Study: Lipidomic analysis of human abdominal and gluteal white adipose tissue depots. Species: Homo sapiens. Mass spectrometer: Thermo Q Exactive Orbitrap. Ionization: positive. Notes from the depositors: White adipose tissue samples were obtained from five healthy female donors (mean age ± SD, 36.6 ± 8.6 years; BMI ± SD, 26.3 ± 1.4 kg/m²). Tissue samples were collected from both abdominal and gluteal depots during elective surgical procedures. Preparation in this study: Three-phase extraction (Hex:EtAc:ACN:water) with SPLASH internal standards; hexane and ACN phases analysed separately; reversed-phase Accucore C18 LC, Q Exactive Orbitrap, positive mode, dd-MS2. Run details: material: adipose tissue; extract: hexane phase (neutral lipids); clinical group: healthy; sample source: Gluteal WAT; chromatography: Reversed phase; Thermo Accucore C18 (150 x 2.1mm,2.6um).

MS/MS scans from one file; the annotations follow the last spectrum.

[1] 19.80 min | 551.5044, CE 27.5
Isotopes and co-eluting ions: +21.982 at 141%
{"peak_list": [[55.055, 59, "C4H7+"], [57.071, 999, "C4H9+"], [67.055, 252, "C5H7+"], [69.071, 295, "C5H9+"], [71.086, 960, "C5H11+"], [81.071, 557, "C6H9+"], [83.086, 471, "C6H11+"], [85.102, 667, "C6H13+"], [95.086, 829, "C7H11+"], [96.089, 44], [97.102, 315, "C7H13+"], [99.117, 64, "C7H15+"], [109.102, 504, "C8H13+"], [111.117, 111, "C8H15+"], [121.102, 49], [123.117, 253], [135.117, 40], [137.133, 120], [151.148, 47, "C11H19+"], [239.237, 98, "C16H31O+"], [551.504, 466, "C35H67O4+ (precursor)"]]}
[2] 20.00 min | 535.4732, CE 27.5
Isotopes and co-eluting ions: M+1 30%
{"peak_list": [[55.055, 142, "C4H7+"], [57.071, 769, "C4H9+"], [67.055, 422, "C5H7+"], [69.071, 603, "C5H9+"], [71.086, 691, "C5H11+"], [79.055, 60, "C6H7+"], [81.071, 817, "C6H9+"], [83.086, 633, "C6H11+"], [85.065, 46, "C5H9O+"], [85.102, 454, "C6H13+"], [93.070, 104, "C7H9+"], [95.086, 999, "C7H11+"], [97.102, 458, "C7H13+"], [99.081, 43, "C6H11O+"], [107.086, 111, "C8H11+"], [109.102, 551, "C8H13+"], [111.081, 50, "C7H11O+"], [111.117, 220, "C8H15+"], [121.102, 348], [123.117, 343], [125.133, 51, "C9H17+"], [135.117, 318], [137.133, 174], [149.133, 130], [151.148, 60, "C11H19+"], [163.148, 47, "C12H19+"], [219.211, 58, "C16H27+"], [225.222, 56, "C15H29O+"], [237.222, 99, "C16H29O+"], [535.473, 496, "C34H63O4+ (precursor)"]]}
[3] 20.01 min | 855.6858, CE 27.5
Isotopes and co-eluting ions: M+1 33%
{"peak_list": [[67.055, 399, "C5H7+"], [69.071, 307, "C5H9+"], [71.086, 362, "C5H11+"], [79.055, 122, "C6H7+"], [81.071, 673, "C6H9+"], [83.086, 412, "C6H11+"], [85.102, 289, "C6H13+"], [93.070, 194, "C7H9+"], [95.086, 799, "C7H11+"], [97.102, 289, "C7H13+"], [105.070, 114, "C8H9+"], [107.086, 217, "C8H11+"], [109.102, 507, "C8H13+"], [119.086, 140, "C9H11+"], [121.102, 379], [123.117, 255], [133.102, 162, "C10H13+"], [135.117, 338], [137.133, 127], [145.101, 127, "C11H13+"], [147.117, 146, "C11H15+"], [149.133, 251], [159.117, 130, "C12H15+"], [161.133, 130, "C12H17+"], [163.148, 171, "C12H19+"], [173.133, 154, "C13H17+"], [243.211, 177, "C18H27+"], [261.222, 999, "C18H29O+"], [313.274, 347], [317.248, 197, "C21H33O2+"], [339.290, 121, "C21H39O3+"], [525.468, 239, "C36H61O2+"], [543.478, 204, "C36H63O3+"], [573.489, 116, "C37H65O4+"], [577.520, 270, "C37H69O4+"], [599.505, 545, "C39H67O4+"]]}
[4] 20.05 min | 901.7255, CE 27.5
{"peak_list": [[67.055, 621, "C5H7+"], [69.071, 512, "C5H9+"], [71.086, 225, "C5H11+"], [79.055, 157, "C6H7+"], [81.071, 931, "C6H9+"], [82.074, 170], [83.086, 624, "C6H11+"], [85.102, 154, "C6H13+"], [91.055, 118, "C7H7+"], [93.070, 269, "C7H9+"], [95.086, 999, "C7H11+"], [96.089, 216], [97.102, 440, "C7H13+"], [107.086, 223, "C8H11+"], [109.102, 629, "C8H13+"], [110.105, 155], [111.117, 203, "C8H15+"], [119.086, 122, "C9H11+"], [121.101, 517], [122.105, 142], [123.117, 298], [133.101, 144, "C10H13+"], [135.117, 424], [136.120, 134], [137.133, 143], [147.117, 105, "C11H15+"], [149.133, 194], [163.148, 110, "C12H19+"], [265.253, 255, "C18H33O+"], [266.256, 133], [339.290, 106], [601.518, 367, "C37H70NaO4+"], [602.523, 744], [603.533, 283, "C37H72NaO4+"], [604.538, 536], [901.726, 270, "C57H98NaO6+ (precursor)"]]}
[5] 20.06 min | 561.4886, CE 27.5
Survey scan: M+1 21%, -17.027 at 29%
{"peak_list": [[55.055, 143, "C4H7+"], [57.071, 414, "C4H9+"], [67.055, 585, "C5H7+"], [69.071, 609, "C5H9+"], [71.086, 338, "C5H11+"], [79.055, 97, "C6H7+"], [81.071, 961, "C6H9+"], [83.086, 589, "C6H11+"], [85.102, 218, "C6H13+"], [93.070, 188, "C7H9+"], [95.086, 999, "C7H11+"], [97.065, 55, "C6H9O+"], [97.102, 424, "C7H13+"], [99.081, 46, "C6H11O+"], [107.086, 158, "C8H11+"], [109.102, 538, "C8H13+"], [111.081, 62, "C7H11O+"], [111.117, 188, "C8H15+"], [121.102, 393], [123.117, 321], [133.101, 59, "C10H13+"], [135.117, 343], [137.133, 164], [149.133, 164], [151.148, 69, "C11H19+"], [161.133, 40, "C12H17+"], [163.148, 75, "C12H19+"], [237.222, 48, "C16H29O+"], [263.237, 60, "C18H31O+"], [561.489, 413, "C36H65O4+ (precursor)"]]}
[6] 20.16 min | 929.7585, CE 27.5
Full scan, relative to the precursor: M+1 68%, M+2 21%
{"peak_list": [[67.055, 50, "C5H7+"], [69.071, 46, "C5H9+"], [71.086, 18, "C5H11+"], [71.945, 13], [79.055, 19, "C6H7+"], [81.071, 75, "C6H9+"], [83.086, 51, "C6H11+"], [85.102, 13, "C6H13+"], [91.055, 25, "C7H7+"], [93.070, 26, "C7H9+"], [95.086, 83, "C7H11+"], [97.102, 38, "C7H13+"], [105.070, 20, "C8H9+"], [107.086, 26, "C8H11+"], [109.102, 49, "C8H13+"], [111.117, 22, "C8H15+"], [119.086, 25, "C9H11+"], [121.102, 46], [123.117, 22], [133.101, 19, "C10H13+"], [135.117, 45], [149.133, 20], [203.180, 23, "C15H23+"], [247.242, 14, "C18H31+"], [265.253, 40, "C18H33O+"], [327.230, 40], [339.290, 77, "C19H40NaO3+"], [575.504, 16], [597.486, 20, "C37H66NaO4+"], [603.536, 105], [625.518, 202, "C39H70NaO4+"], [647.502, 302, "C41H68NaO4+"], [649.517, 21], [651.535, 18, "C41H72NaO4+"], [673.517, 47], [929.759, 999, "C59H102NaO6+ (precursor)"]]}
[7] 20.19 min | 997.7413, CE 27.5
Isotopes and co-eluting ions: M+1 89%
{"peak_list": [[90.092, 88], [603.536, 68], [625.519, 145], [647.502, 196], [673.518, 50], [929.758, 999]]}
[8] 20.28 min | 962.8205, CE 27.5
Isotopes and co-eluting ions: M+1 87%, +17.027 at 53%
{"peak_list": [[67.055, 509, "C5H7+"], [69.071, 394, "C5H9+"], [71.086, 113, "C5H11+"], [79.055, 168, "C6H7+"], [80.949, 140], [81.071, 727, "C6H9+"], [83.086, 529, "C6H11+"], [91.055, 244, "C7H7+"], [93.071, 293, "C7H9+"], [95.086, 739, "C7H11+"], [97.102, 395, "C7H13+"], [105.070, 153, "C8H9+"], [107.086, 242, "C8H11+"], [109.102, 465, "C8H13+"], [111.117, 185, "C8H15+"], [117.070, 147, "C9H9+"], [119.086, 189, "C9H11+"], [121.102, 438], [123.117, 204], [131.086, 207, "C10H11+"], [133.102, 179, "C10H13+"], [135.117, 442], [145.102, 161, "C11H13+"], [147.117, 123, "C11H15+"], [149.133, 182], [159.117, 123, "C12H15+"], [171.117, 99, "C13H15+"], [201.164, 121, "C15H21+"], [265.253, 147, "C18H33O+"], [279.268, 137], [311.238, 101, "C22H31O+"], [339.290, 112, "C21H39O3+"], [617.552, 999, "C40H73O4+"], [649.521, 160, "C43H69O4+"], [663.535, 161], [904.746, 165, "C58H98NO6+ (loss of C4H10)"]]}
[9] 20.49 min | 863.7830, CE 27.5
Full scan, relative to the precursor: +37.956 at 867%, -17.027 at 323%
{"peak_list": [[67.055, 495, "C5H7+"], [69.071, 529, "C5H9+"], [71.086, 389, "C5H11+"], [79.055, 116, "C6H7+"], [81.071, 901, "C6H9+"], [83.086, 650, "C6H11+"], [84.090, 135], [85.102, 218, "C6H13+"], [93.070, 159, "C7H9+"], [95.086, 999, "C7H11+"], [96.090, 279], [96.963, 366], [96.966, 117], [97.102, 519, "C7H13+"], [107.086, 149, "C8H11+"], [109.102, 629, "C8H13+"], [110.105, 155], [111.117, 242, "C8H15+"], [121.102, 300], [123.117, 362], [135.117, 331], [137.133, 170], [149.133, 185], [237.222, 110, "C16H29O+"], [265.253, 121, "C18H33O+"], [563.504, 413], [564.507, 748], [565.512, 177], [566.518, 158, "C35H68NO4+"], [575.502, 146, "C32H67N2O6+"], [576.507, 286], [578.520, 134], [589.515, 120], [590.519, 181, "C37H68NO4+"], [592.540, 247], [604.535, 184, "C38H70NO4+"]]}
[10] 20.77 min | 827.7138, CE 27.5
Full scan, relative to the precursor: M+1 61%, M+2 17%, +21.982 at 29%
{"peak_list": [[61.054, 13], [67.055, 34, "C5H7+"], [69.070, 43, "C5H9+"], [71.086, 79, "C5H11+"], [81.070, 83, "C6H9+"], [83.086, 68, "C6H11+"], [85.101, 56, "C6H13+"], [91.968, 55], [95.086, 111, "C7H11+"], [97.102, 54, "C7H13+"], [109.102, 67, "C8H13+"], [111.117, 30, "C8H15+"], [121.102, 27], [123.117, 43], [135.117, 26], [137.133, 22], [149.133, 13], [211.206, 26, "C14H27O+"], [237.222, 15, "C16H29O+"], [239.237, 21, "C16H31O+"], [265.253, 23], [523.473, 123], [526.483, 10], [545.455, 101, "C33H62NaO4+"], [549.489, 226], [551.504, 50, "C33H68NaO4+"], [552.498, 13], [553.502, 17], [554.507, 11], [571.471, 237, "C35H64NaO4+"], [573.486, 40, "C35H66NaO4+"], [577.520, 84], [599.502, 81, "C37H68NaO4+"], [827.711, 999, "C51H96NaO6+ (precursor)"]]}
[11] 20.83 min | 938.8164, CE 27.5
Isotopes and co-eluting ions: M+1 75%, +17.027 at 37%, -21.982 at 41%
{"peak_list": [[67.055, 504, "C5H7+"], [69.071, 380, "C5H9+"], [71.086, 326, "C5H11+"], [79.055, 192, "C6H7+"], [81.071, 851, "C6H9+"], [83.086, 550, "C6H11+"], [85.102, 256, "C6H13+"], [91.055, 327, "C7H7+"], [93.071, 304, "C7H9+"], [95.086, 999, "C7H11+"], [97.102, 433, "C7H13+"], [105.070, 259, "C8H9+"], [107.086, 266, "C8H11+"], [109.102, 576, "C8H13+"], [111.117, 201, "C8H15+"], [117.070, 232, "C9H9+"], [119.086, 272, "C9H11+"], [121.102, 464], [123.117, 263], [131.086, 386, "C10H11+"], [133.102, 250, "C10H13+"], [135.117, 381], [145.101, 256, "C11H13+"], [147.117, 150, "C11H15+"], [149.133, 183], [159.117, 236, "C12H15+"], [161.133, 134, "C12H17+"], [173.133, 190, "C13H17+"], [187.149, 129, "C14H19+"], [201.164, 262, "C15H21+"], [265.253, 168, "C18H33O+"], [313.253, 227, "C22H33O+"], [339.290, 139, "C21H39O3+"], [591.536, 734, "C38H71O4+"], [639.536, 338, "C42H71O4+"], [651.536, 300, "C43H71O4+"]]}
[12] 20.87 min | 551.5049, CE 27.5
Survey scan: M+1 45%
{"peak_list": [[55.055, 57, "C4H7+"], [57.071, 966, "C4H9+"], [67.055, 229, "C5H7+"], [69.071, 260, "C5H9+"], [71.086, 999, "C5H11+"], [81.071, 548, "C6H9+"], [83.086, 506, "C6H11+"], [85.102, 722, "C6H13+"], [95.086, 879, "C7H11+"], [97.102, 305, "C7H13+"], [99.117, 62, "C7H15+"], [109.102, 537, "C8H13+"], [111.117, 98, "C8H15+"], [123.117, 271], [125.133, 43, "C9H17+"], [137.133, 111], [151.148, 44, "C11H19+"], [239.237, 106, "C16H31O+"], [551.504, 456, "C35H67O4+ (precursor)"]]}
[13] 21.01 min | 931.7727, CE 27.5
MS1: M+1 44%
{"peak_list": [[67.055, 35, "C5H7+"], [69.070, 31, "C5H9+"], [71.086, 27, "C5H11+"], [74.097, 12], [79.055, 11, "C6H7+"], [81.070, 62, "C6H9+"], [83.086, 40, "C6H11+"], [85.101, 21, "C6H13+"], [91.055, 20, "C7H7+"], [93.071, 18, "C7H9+"], [95.086, 76, "C7H11+"], [97.102, 36, "C7H13+"], [105.070, 16, "C8H9+"], [107.086, 18, "C8H11+"], [109.102, 42, "C8H13+"], [111.117, 16, "C8H15+"], [119.086, 17, "C9H11+"], [121.102, 34], [123.117, 20], [133.102, 13, "C10H13+"], [135.117, 27], [137.133, 12], [149.133, 15], [265.253, 25, "C18H33O+"], [339.290, 11, "C21H39O3+"], [355.261, 29, "C22H36NaO2+"], [577.520, 97], [599.502, 102, "C37H68NaO4+"], [603.536, 20], [625.518, 34, "C39H70NaO4+"], [627.536, 67], [649.518, 149, "C41H70NaO4+"], [651.534, 11, "C41H72NaO4+"], [653.552, 64], [675.533, 149, "C43H72NaO4+"], [931.775, 999, "C59H104NaO6+ (precursor)"]]}
[14] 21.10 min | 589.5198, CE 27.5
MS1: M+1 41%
{"peak_list": [[55.055, 169, "C4H7+"], [57.071, 263, "C4H9+"], [67.055, 547, "C5H7+"], [69.071, 728, "C5H9+"], [71.086, 188, "C5H11+"], [79.055, 101, "C6H7+"], [81.071, 881, "C6H9+"], [83.086, 751, "C6H11+"], [85.065, 49, "C5H9O+"], [85.102, 111, "C6H13+"], [93.071, 184, "C7H9+"], [95.086, 999, "C7H11+"], [97.065, 53, "C6H9O+"], [97.102, 597, "C7H13+"], [99.081, 43, "C6H11O+"], [107.086, 185, "C8H11+"], [109.102, 525, "C8H13+"], [111.081, 60, "C7H11O+"], [111.117, 256, "C8H15+"], [121.102, 553], [123.117, 232], [135.117, 498], [137.133, 113], [139.112, 48, "C9H15O+"], [149.133, 214], [151.148, 88, "C11H19+"], [153.128, 50, "C10H17O+"], [163.148, 77, "C12H19+"], [165.164, 48, "C12H21+"], [233.227, 66, "C17H29+"], [247.242, 62, "C18H31+"], [251.237, 106, "C17H31O+"], [265.253, 97, "C18H33O+"], [589.520, 374, "C38H69O4+ (precursor)"]]}
[15] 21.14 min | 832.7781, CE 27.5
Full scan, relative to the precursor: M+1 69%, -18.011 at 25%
{"peak_list": [[67.055, 109, "C5H7+"], [69.071, 267, "C5H9+"], [71.086, 999, "C5H11+"], [81.071, 229, "C6H9+"], [83.086, 303, "C6H11+"], [85.102, 726, "C6H13+"], [95.086, 250, "C7H11+"], [97.102, 285, "C7H13+"], [99.081, 149, "C6H11O+"], [99.117, 118, "C7H15+"], [107.086, 40, "C8H11+"], [109.102, 147, "C8H13+"], [111.117, 140, "C8H15+"], [113.133, 49, "C8H17+"], [121.102, 81], [123.117, 90], [135.117, 81], [137.133, 56], [149.133, 42], [237.222, 41, "C16H29O+"], [535.510, 215, "C35H67O3+"], [547.473, 47, "C35H63O4+"], [561.525, 186, "C37H69O3+"], [573.489, 156]]}
[16] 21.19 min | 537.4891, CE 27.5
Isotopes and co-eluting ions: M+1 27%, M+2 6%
{"peak_list": [[55.055, 60, "C4H7+"], [57.071, 979, "C4H9+"], [67.055, 230, "C5H7+"], [69.071, 324, "C5H9+"], [71.086, 999, "C5H11+"], [81.071, 575, "C6H9+"], [83.086, 422, "C6H11+"], [85.102, 685, "C6H13+"], [95.086, 904, "C7H11+"], [97.102, 277, "C7H13+"], [99.117, 57, "C7H15+"], [109.102, 515, "C8H13+"], [111.117, 129, "C8H15+"], [123.117, 294], [125.133, 52, "C9H17+"], [137.133, 124], [151.148, 64, "C11H19+"], [225.222, 60, "C15H29O+"], [239.237, 58, "C16H31O+"], [282.279, 45], [537.489, 540, "C34H65O4+ (precursor)"]]}
[17] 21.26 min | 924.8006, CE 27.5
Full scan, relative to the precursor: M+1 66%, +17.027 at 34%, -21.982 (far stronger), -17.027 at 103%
{"peak_list": [[67.055, 308, "C5H7+"], [69.071, 184, "C5H9+"], [71.086, 569, "C5H11+"], [79.055, 144, "C6H7+"], [81.071, 572, "C6H9+"], [83.086, 345, "C6H11+"], [85.102, 448, "C6H13+"], [91.055, 240, "C7H7+"], [93.070, 184, "C7H9+"], [95.086, 751, "C7H11+"], [97.102, 315, "C7H13+"], [105.070, 177, "C8H9+"], [107.086, 117, "C8H11+"], [109.102, 449, "C8H13+"], [111.117, 124, "C8H15+"], [117.070, 159, "C9H9+"], [119.086, 185, "C9H11+"], [121.102, 156], [123.117, 226], [131.086, 242, "C10H11+"], [133.101, 161, "C10H13+"], [135.117, 93], [137.133, 108], [143.086, 108, "C11H11+"], [145.101, 171, "C11H13+"], [159.117, 137, "C12H15+"], [171.117, 112, "C13H15+"], [227.180, 106, "C17H23+"], [239.237, 101, "C16H31O+"], [293.227, 121, "C22H29+"], [311.237, 95], [313.274, 108], [341.305, 102], [579.536, 999, "C37H71O4+"], [623.504, 238, "C41H67O4+"], [651.536, 211, "C43H71O4+"]]}
[18] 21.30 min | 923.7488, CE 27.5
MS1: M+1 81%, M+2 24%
{"peak_list": [[67.055, 750, "C5H7+"], [69.071, 549, "C5H9+"], [71.086, 589, "C5H11+"], [79.055, 249, "C6H7+"], [81.071, 999, "C6H9+"], [82.074, 170], [83.086, 730, "C6H11+"], [85.102, 408, "C6H13+"], [91.055, 466, "C7H7+"], [93.070, 324, "C7H9+"], [95.086, 969, "C7H11+"], [96.963, 989], [97.102, 572, "C7H13+"], [105.070, 199, "C8H9+"], [107.086, 180, "C8H11+"], [109.102, 579, "C8H13+"], [111.117, 179, "C8H15+"], [117.070, 241, "C9H9+"], [119.086, 327, "C9H11+"], [121.102, 431], [123.118, 185], [129.070, 165, "C10H9+"], [131.086, 276, "C10H11+"], [133.102, 248, "C10H13+"], [135.117, 368], [145.101, 285, "C11H13+"], [147.117, 158, "C11H15+"], [149.133, 267], [203.180, 180, "C15H23+"], [215.180, 153, "C16H23+"], [315.269, 205, "C22H35O+"], [339.291, 168, "C21H39O3+"], [577.518, 333], [578.522, 484, "C39H71K+•"], [624.508, 211], [855.737, 366]]}

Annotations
1 (551.5044): Ion formula C35H67O4+; adduct and structure open.
2 (535.4732): Ion formula C34H63O4+; adduct and structure open.
3 (855.6858): Best ion formula, uncertain: C52H96KO6+.
4 (901.7255): Best ion formula, uncertain: C57H98NaO6+.
5 (561.4886): Ion formula C36H65O4+; adduct and structure open.
6 (929.7585): Likely formula C59H102O6 ([M+Na]+, ion C59H102NaO6+).
7 (997.7413): Unknown.
8 (962.8205): Lipid: TG 59:8 (C62H104O6, [M+NH4]+).
9 (863.7830): Ion formula C53H103N2O6+; adduct and structure open. This ion alone may not settle the call.
10 (827.7138): Likely formula C51H96O6 ([M+Na]+, ion C51H96NaO6+). Likely class: Glycerolipids.
11 (938.8164): Lipid: TG 57:6 (C60H104O6, [M+NH4]+).
12 (551.5049): Ion formula C35H67O4+; adduct and structure open. Likely class: Glycerolipids.
13 (931.7727): Likely formula C59H104O6 ([M+Na]+, ion C59H104NaO6+). Likely class: Glycerolipids.
14 (589.5198): Ion formula C38H69O4+; adduct and structure open. Likely class: Glycerolipids.
15 (832.7781): Likely formula C53H98O5 ([M+NH4]+, ion C53H102NO5+). Likely class: Glycerolipids.
16 (537.4891): Ion formula C34H65O4+; adduct and structure open. Likely class: Glycerolipids.
17 (924.8006): Likely formula C59H102O6 ([M+NH4]+, ion C59H106NO6+). Likely class: Glycerolipids.
18 (923.7488): Best ion formula, uncertain: C57H104KO6+.
